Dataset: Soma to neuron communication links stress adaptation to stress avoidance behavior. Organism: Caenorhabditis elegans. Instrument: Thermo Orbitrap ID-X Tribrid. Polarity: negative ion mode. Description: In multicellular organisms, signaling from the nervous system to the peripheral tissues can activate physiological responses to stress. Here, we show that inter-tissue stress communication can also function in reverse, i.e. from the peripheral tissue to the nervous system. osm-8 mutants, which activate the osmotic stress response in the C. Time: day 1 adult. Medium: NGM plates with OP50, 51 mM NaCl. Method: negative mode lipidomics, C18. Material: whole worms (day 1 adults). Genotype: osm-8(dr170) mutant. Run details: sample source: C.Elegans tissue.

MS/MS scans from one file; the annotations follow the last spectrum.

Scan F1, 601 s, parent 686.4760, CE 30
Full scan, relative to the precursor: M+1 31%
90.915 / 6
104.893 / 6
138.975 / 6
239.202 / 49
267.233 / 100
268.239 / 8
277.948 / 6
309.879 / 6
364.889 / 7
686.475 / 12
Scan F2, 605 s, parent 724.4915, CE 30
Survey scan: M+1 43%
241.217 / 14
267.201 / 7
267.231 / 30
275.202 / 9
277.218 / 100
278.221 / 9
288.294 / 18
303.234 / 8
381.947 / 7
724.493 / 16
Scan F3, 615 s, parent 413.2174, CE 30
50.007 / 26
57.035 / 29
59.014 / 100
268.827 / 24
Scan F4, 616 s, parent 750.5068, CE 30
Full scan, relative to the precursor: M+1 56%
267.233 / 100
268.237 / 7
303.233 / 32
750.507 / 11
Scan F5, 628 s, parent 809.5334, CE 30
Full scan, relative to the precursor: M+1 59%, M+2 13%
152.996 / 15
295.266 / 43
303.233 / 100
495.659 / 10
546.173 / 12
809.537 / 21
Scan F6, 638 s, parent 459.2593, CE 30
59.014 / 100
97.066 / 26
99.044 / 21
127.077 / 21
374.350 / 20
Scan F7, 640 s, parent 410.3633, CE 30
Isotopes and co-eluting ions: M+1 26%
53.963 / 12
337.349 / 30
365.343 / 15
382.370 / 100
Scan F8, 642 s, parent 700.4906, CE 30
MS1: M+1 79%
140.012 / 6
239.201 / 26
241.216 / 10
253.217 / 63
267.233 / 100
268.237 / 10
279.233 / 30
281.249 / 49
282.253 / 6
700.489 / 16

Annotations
F1 (686.4760): C37H69NO8P-; most likely C37H70NO8P as [M-H]-. No structure assigned. Class: Glycerophospholipids.
Peak assignments: 239.202 C15H27O2- | 267.233 C17H31O2- | 686.475 precursor
F2 (724.4915): C40H71NO8P-; most likely C40H72NO8P as [M-H]-. No structure assigned. Class: Glycerophospholipids.
Peak assignments: 241.217 C15H29O2- | 275.202 C18H27O2- | 277.218 C18H29O2- | 724.493 precursor
F3 (413.2174): Ion formula C21H33O8-; adduct and structure open.
Peak assignments: 57.035 C3H5O- | 59.014 C2H3O2-
F4 (750.5068): C42H73NO8P-; most likely C42H74NO8P as [M-H]-. No structure assigned. Class: Glycerophospholipids.
Peak assignments: 267.233 C17H31O2- | 303.233 C20H31O2- | 750.507 precursor
F5 (809.5334): Level 3: PG 19:1_20:4 | C45H79O10P | [M-H]-. Double-bond positions are not determined.
Peak assignments: 152.996 C3H6O5P- | 303.233 C20H31O2- | 809.537 precursor
F6 (459.2593): Ion formula C23H39O9-; adduct and structure open.
Peak assignments: 59.014 C2H3O2- | 97.066 C6H9O- | 99.044 C5H7O2- | 127.077 C7H11O2-
F7 (410.3633): Ion formula C25H48NO3-; adduct and structure open.
Peak assignments: 365.343 C24H45O2- | 382.370 C24H48NO2-
F8 (700.4906): Level 3: PE 33:2 | C38H72NO8P | [M-H]-. Only the total of carbons and double bonds is known.
Peak assignments: 140.012 C2H7NO4P- | 239.201 C15H27O2- | 241.216 C15H29O2- | 253.217 C16H29O2- | 267.233 C17H31O2- | 279.233 C18H31O2- | 281.249 C18H33O2- | 700.489 precursor
